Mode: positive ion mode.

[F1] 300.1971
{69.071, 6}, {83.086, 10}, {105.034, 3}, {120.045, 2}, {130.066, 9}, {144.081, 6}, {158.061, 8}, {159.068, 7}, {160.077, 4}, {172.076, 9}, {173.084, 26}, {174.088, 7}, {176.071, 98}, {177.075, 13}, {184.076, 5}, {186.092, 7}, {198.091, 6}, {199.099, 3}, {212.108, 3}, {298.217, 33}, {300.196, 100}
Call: C19H26NO2+; most likely C19H25NO2 as [M+H]+. No structure assigned. Retention 12.1 min.
Peak formulas, by exact mass: 300.196 precursor; 198.091 C13H12NO+ (loss of C6H14O); 186.092 C12H12NO+ (loss of C7H14O); 184.076 C12H10NO+ (loss of C7H16O); 176.071 C10H10NO2+ (loss of C9H16); 172.076 C11H10NO+ (loss of C8H16O); 160.077 C10H10NO+ (loss of C9H16O); 158.061 C10H8NO+ (loss of C9H18O); 144.081 C10H10N+ (loss of C9H16O2); 130.066 C9H8N+ (loss of C10H18O2); 83.086 C6H11+; 69.071 C5H9+
Ranked candidates for C19H25NO2 [M+H]+: 1-hydroxy-3-methyl-2-[(E)-non-2-enyl]quinolin-4-one, CCCCCCC=CCc1c(C)c(=O)c2ccccc2n1O 0.48; other 0.52

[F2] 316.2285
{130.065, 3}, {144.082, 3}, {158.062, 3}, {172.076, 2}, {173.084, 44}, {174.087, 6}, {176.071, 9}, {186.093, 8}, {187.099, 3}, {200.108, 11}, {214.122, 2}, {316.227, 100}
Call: C20H30NO2+; most likely C20H29NO2 as [M+H]+. No structure assigned. Retention 12.3 min.
Peak formulas, by exact mass: 316.227 precursor; 200.108 C13H14NO+ (loss of C7H16O); 186.093 C12H12NO+ (loss of C8H18O); 176.071 C10H10NO2+ (loss of C10H20); 172.076 C11H10NO+ (loss of C9H20O); 158.062 C10H8NO+ (loss of C10H22O); 144.082 C10H10N+ (loss of C10H20O2); 130.065 C9H8N+ (loss of C11H22O2)
Ranked candidates for C20H29NO2 [M+H]+: 2-decyl-1-hydroxy-3-methylquinolin-4-one, CCCCCCCCCCc1c(C)c(=O)c2ccccc2n1O 0.25; 3-decyl-1-hydroxy-2-methylquinolin-4-one, CCCCCCCCCCc1c(C)n(O)c2ccccc2c1=O 0.07; 1-methoxy-3-methyl-2-nonylquinolin-4-one, CCCCCCCCCc1c(C)c(=O)c2ccccc2n1OC 0.06; other 0.62

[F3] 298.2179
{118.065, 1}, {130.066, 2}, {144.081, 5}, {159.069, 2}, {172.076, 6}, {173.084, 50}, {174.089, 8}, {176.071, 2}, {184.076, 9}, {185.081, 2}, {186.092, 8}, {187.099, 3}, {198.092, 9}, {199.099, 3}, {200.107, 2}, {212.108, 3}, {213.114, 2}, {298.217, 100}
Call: C20H28NO+; most likely C20H27NO as [M+H]+. No structure assigned. Class: Quinolines and derivatives. Retention 12.0 min.
Peak formulas, by exact mass: 298.217 precursor; 212.108 C14H14NO+ (loss of C6H14); 200.107 C13H14NO+ (loss of C7H14); 198.092 C13H12NO+ (loss of C7H16); 186.092 C12H12NO+ (loss of C8H16); 184.076 C12H10NO+ (loss of C8H18); 172.076 C11H10NO+ (loss of C9H18); 144.081 C10H10N+ (loss of C10H18O)
Ranked candidates for C20H27NO [M+H]+: 2-dec-2-enyl-3-methyl-1H-quinolin-4-one, CCCCCCCC=CCc1[nH]c2ccccc2c(=O)c1C (in silico) 0.08; 3-ethyl-2-non-2-enyl-1H-quinolin-4-one, CCCCCCC=CCc1[nH]c2ccccc2c(=O)c1CC 0.07; 1,3-dimethyl-2-[(E)-non-2-enyl]quinolin-4-one, CCCCCCC=CCc1c(C)c(=O)c2ccccc2n1C 0.04; other 0.81

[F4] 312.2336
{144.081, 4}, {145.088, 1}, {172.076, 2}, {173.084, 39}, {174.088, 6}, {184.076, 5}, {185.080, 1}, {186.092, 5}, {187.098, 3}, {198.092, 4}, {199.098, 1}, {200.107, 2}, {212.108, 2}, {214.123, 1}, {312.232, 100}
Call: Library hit: CCCCCCCCC=CCc1[nH]c2ccccc2c(=O)c1C; C21H29NO; [M+H]+. The spectrum does not place double bonds or branches. Retention 12.6 min.
Peak formulas, by exact mass: 312.232 precursor; 214.123 C14H16NO+ (loss of C7H14); 212.108 C14H14NO+ (loss of C7H16); 200.107 C13H14NO+ (loss of C8H16); 198.092 C13H12NO+ (loss of C8H18); 186.092 C12H12NO+ (loss of C9H18); 184.076 C12H10NO+ (loss of C9H20); 172.076 C11H10NO+ (loss of C10H20); 144.081 C10H10N+ (loss of C11H20O)

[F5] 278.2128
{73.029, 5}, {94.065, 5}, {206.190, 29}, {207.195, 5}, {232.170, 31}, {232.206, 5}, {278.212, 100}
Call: C17H28NO2+; most likely C17H27NO2 as [M+H]+. No structure assigned. Retention 12.0 min.
Peak formulas, by exact mass: 278.212 precursor; 232.206 C16H26N+ (loss of CH2O2); 232.170 C15H22NO+ (loss of C2H6O); 206.190 C14H24N+ (loss of C3H4O2); 94.065 C6H8N+ (loss of C11H20O2); 73.029 C3H5O2+

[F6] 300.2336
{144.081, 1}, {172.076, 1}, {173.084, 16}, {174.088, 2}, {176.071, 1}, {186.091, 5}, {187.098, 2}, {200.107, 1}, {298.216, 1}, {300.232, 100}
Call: C20H30NO+; most likely C20H29NO as [M+H]+. No structure assigned. Class: Quinolines and derivatives. Retention 12.4 min.
Peak formulas, by exact mass: 300.232 precursor; 200.107 C13H14NO+ (loss of C7H16); 186.091 C12H12NO+ (loss of C8H18); 144.081 C10H10N+ (loss of C10H20O)
Ranked candidates for C20H29NO [M+H]+: 2-decyl-3-methyl-1H-quinolin-4-one, CCCCCCCCCCc1[nH]c2ccccc2c(=O)c1C (in silico) 0.19; 2-Undecyl-4(1H)-quinolinone, CCCCCCCCCCCc1cc(=O)c2ccccc2[nH]1 0.04; CCCCCCCCCCc1cc(OC)c2ccccc2n1 0.04; 2-(6,7-dimethyloctyl)-3-methyl-1H-quinolin-4-one, Cc1c(CCCCCC(C)C(C)C)[nH]c2ccccc2c1=O 0.04; 1-methyl-2-n-decylquinolin-4(1h)-one, CCCCCCCCCCc1cc(=O)c2ccccc2n1C 0.03; other 0.66

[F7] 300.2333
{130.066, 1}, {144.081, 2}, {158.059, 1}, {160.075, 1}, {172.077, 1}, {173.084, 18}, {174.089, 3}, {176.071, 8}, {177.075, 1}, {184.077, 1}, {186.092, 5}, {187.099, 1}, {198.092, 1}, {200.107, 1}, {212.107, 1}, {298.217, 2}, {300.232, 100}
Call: C20H30NO+; most likely C20H29NO as [M+H]+. No structure assigned. Retention 12.3 min.
Peak formulas, by exact mass: 300.232 precursor; 200.107 C13H14NO+ (loss of C7H16); 186.092 C12H12NO+ (loss of C8H18); 172.077 C11H10NO+ (loss of C9H20); 160.075 C10H10NO+ (loss of C10H20); 144.081 C10H10N+ (loss of C10H20O); 130.066 C9H8N+ (loss of C11H22O)
Ranked candidates for C20H29NO [M+H]+: 2-decyl-3-methyl-1H-quinolin-4-one, CCCCCCCCCCc1[nH]c2ccccc2c(=O)c1C (in silico) 0.19; 2-Undecyl-4(1H)-quinolinone, CCCCCCCCCCCc1cc(=O)c2ccccc2[nH]1 0.04; CCCCCCCCCCc1cc(OC)c2ccccc2n1 0.04; 2-(6,7-dimethyloctyl)-3-methyl-1H-quinolin-4-one, Cc1c(CCCCCC(C)C(C)C)[nH]c2ccccc2c1=O 0.04; 1-methyl-2-n-decylquinolin-4(1h)-one, CCCCCCCCCCc1cc(=O)c2ccccc2n1C 0.03; other 0.66

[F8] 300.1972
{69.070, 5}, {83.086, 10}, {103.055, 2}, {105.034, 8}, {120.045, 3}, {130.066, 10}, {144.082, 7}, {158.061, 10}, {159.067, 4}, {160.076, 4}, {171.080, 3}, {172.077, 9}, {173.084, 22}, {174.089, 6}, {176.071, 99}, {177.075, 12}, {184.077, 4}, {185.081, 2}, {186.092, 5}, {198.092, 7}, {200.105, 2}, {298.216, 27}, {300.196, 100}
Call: C19H26NO2+; most likely C19H25NO2 as [M+H]+. No structure assigned. Retention 12.1 min.
Peak formulas, by exact mass: 300.196 precursor; 198.092 C13H12NO+ (loss of C6H14O); 186.092 C12H12NO+ (loss of C7H14O); 184.077 C12H10NO+ (loss of C7H16O); 176.071 C10H10NO2+ (loss of C9H16); 172.077 C11H10NO+ (loss of C8H16O); 158.061 C10H8NO+ (loss of C9H18O); 144.082 C10H10N+ (loss of C9H16O2); 130.066 C9H8N+ (loss of C10H18O2); 105.034 C7H5O+ (loss of C12H21NO); 83.086 C6H11+; 69.070 C5H9+
Ranked candidates for C19H25NO2 [M+H]+: 1-hydroxy-3-methyl-2-[(E)-non-2-enyl]quinolin-4-one, CCCCCCC=CCc1c(C)c(=O)c2ccccc2n1O 0.48; other 0.52

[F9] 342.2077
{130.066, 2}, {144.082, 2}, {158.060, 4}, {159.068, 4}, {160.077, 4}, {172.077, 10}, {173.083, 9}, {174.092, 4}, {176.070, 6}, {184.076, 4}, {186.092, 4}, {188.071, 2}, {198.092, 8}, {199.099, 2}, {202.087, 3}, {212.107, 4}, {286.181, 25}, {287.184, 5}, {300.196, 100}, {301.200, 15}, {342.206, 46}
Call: Ion formula C21H28NO3+; adduct and structure open. Retention 12.5 min.
Peak formulas, by exact mass: 342.206 precursor; 300.196 C19H26NO2+ (loss of C2H2O); 286.181 C18H24NO2+ (loss of C3H4O); 212.107 C14H14NO+ (loss of C7H14O2); 198.092 C13H12NO+ (loss of C8H16O2); 186.092 C12H12NO+ (loss of C9H16O2); 176.070 C10H10NO2+ (loss of C11H18O); 174.092 C11H12NO+ (loss of C10H16O2); 172.077 C11H10NO+ (loss of C10H18O2)

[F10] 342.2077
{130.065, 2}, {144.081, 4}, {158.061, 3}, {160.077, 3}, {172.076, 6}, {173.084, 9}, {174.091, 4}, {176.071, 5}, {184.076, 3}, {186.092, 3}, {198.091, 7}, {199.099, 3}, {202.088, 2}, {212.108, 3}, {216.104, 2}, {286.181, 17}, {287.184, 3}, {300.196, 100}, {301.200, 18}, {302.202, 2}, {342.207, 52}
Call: Ion formula C21H28NO3+; adduct and structure open. Retention 12.5 min.
Peak formulas, by exact mass: 342.207 precursor; 300.196 C19H26NO2+ (loss of C2H2O); 286.181 C18H24NO2+ (loss of C3H4O); 198.091 C13H12NO+ (loss of C8H16O2); 176.071 C10H10NO2+ (loss of C11H18O); 174.091 C11H12NO+ (loss of C10H16O2); 172.076 C11H10NO+ (loss of C10H18O2)

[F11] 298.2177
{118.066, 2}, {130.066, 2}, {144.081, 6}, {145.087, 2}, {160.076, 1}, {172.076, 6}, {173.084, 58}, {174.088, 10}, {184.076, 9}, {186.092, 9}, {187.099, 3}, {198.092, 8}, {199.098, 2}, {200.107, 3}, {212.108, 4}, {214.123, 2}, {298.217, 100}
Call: C20H28NO+; most likely C20H27NO as [M+H]+. No structure assigned. Retention 12.0 min.
Peak formulas, by exact mass: 298.217 precursor; 212.108 C14H14NO+ (loss of C6H14); 200.107 C13H14NO+ (loss of C7H14); 198.092 C13H12NO+ (loss of C7H16); 186.092 C12H12NO+ (loss of C8H16); 184.076 C12H10NO+ (loss of C8H18); 172.076 C11H10NO+ (loss of C9H18); 144.081 C10H10N+ (loss of C10H18O)
Ranked candidates for C20H27NO [M+H]+: 2-dec-2-enyl-3-methyl-1H-quinolin-4-one, CCCCCCCC=CCc1[nH]c2ccccc2c(=O)c1C (in silico) 0.08; 3-ethyl-2-non-2-enyl-1H-quinolin-4-one, CCCCCCC=CCc1[nH]c2ccccc2c(=O)c1CC 0.07; 1,3-dimethyl-2-[(E)-non-2-enyl]quinolin-4-one, CCCCCCC=CCc1c(C)c(=O)c2ccccc2n1C 0.04; other 0.81

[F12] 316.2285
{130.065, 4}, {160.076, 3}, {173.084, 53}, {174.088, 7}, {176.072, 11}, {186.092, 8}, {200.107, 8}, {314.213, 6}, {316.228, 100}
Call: C20H30NO2+; most likely C20H29NO2 as [M+H]+. No structure assigned. Class: Quinolines and derivatives. Retention 12.3 min.
Peak formulas, by exact mass: 316.228 precursor; 200.107 C13H14NO+ (loss of C7H16O); 186.092 C12H12NO+ (loss of C8H18O); 176.072 C10H10NO2+ (loss of C10H20); 160.076 C10H10NO+ (loss of C10H20O); 130.065 C9H8N+ (loss of C11H22O2)
Ranked candidates for C20H29NO2 [M+H]+: 2-decyl-1-hydroxy-3-methylquinolin-4-one, CCCCCCCCCCc1c(C)c(=O)c2ccccc2n1O 0.25; 3-decyl-1-hydroxy-2-methylquinolin-4-one, CCCCCCCCCCc1c(C)n(O)c2ccccc2c1=O 0.07; 1-methoxy-3-methyl-2-nonylquinolin-4-one, CCCCCCCCCc1c(C)c(=O)c2ccccc2n1OC 0.06; other 0.62

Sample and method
Organism or sample type: Burkholderia
MS platform: impact
This injection: extract: ethyl acetate; strain: Burkholderia multivorans CF-1; time: 48 h; medium: LB
Dataset: Burkholderia trimethoprim LB
